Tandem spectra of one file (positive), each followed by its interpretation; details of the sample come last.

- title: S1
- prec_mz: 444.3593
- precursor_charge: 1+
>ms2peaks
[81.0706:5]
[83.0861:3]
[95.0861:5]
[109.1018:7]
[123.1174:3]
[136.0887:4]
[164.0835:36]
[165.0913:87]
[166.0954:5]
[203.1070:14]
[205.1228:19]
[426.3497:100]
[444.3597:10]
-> Formula C27H45N3O2 ([M+H]+), rings plus double bonds: 7. No structure assigned. Elutes at 10.8 min.
Peak formulas, by exact mass: m/z 81.0706 C6H9+; m/z 95.0861 C7H11+; m/z 109.1018 C8H13+; m/z 165.0913 C10H13O2+; m/z 203.1070 C13H15O2+; m/z 205.1228 C13H17O2+; m/z 426.3497 C27H44N3O+; m/z 444.3597 precursor

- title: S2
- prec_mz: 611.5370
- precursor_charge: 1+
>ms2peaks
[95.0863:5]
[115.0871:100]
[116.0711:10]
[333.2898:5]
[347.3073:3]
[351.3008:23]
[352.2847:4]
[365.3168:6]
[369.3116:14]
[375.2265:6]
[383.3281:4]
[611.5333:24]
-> Ion C36H71N2O5+, likely [M+H]+ of C36H70N2O5; structure open. Confidence 0.96. Elutes at 10.5 min.
Chance of each structure for C36H70N2O5 [M+H]+: CCCCCCCCCCCCCC(CC(=O)NC(CCCN)C(=O)O)OC(=O)CCCCCCCCCCCC(C)C (in silico) 8%; CCCCCCCCCCCCCCC(=O)OC(CCCCCCCCCCCCC)CC(=O)NC(CCCN)C(=O)O (in silico) 3%; CC(C)CCCCCCCCCCCC(=O)OC(CCCCCCCCCCC(C)C)CC(=O)NC(CCCN)C(=O)O (in silico) 3%; other 86%
Peak formulas, by exact mass: m/z 95.0863 C7H11+; m/z 115.0871 C5H11N2O+; m/z 116.0711 C5H10NO2+; m/z 351.3008 C21H39N2O2+; m/z 352.2847 C21H38NO3+; m/z 365.3168 C22H41N2O2+; m/z 369.3116 C21H41N2O3+; m/z 611.5333 precursor

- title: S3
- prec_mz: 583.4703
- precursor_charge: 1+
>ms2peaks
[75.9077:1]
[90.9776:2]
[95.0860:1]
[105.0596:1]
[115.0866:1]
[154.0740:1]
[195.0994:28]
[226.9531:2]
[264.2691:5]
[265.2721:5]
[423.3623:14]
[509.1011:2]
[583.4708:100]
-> Ion formula C36H64NaO4+; adduct and structure open. This ion alone may not settle the call. Confidence 0.95. Elutes at 11.5 min.
Peak formulas, by exact mass: m/z 95.0860 C7H11+; m/z 195.0994 C9H16NaO3+; m/z 423.3623 C28H48NaO+; m/z 583.4708 precursor

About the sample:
Organism or sample type: Mus musculus
Instrument: Q Exactive
Material: feces
Method: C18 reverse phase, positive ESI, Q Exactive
Treatment: normal chow diet (control)
Health: healthy
Extract: methanol-water (4:1)
Time: day 96
Project: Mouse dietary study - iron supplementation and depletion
Tags: Dietary study, iron, metals
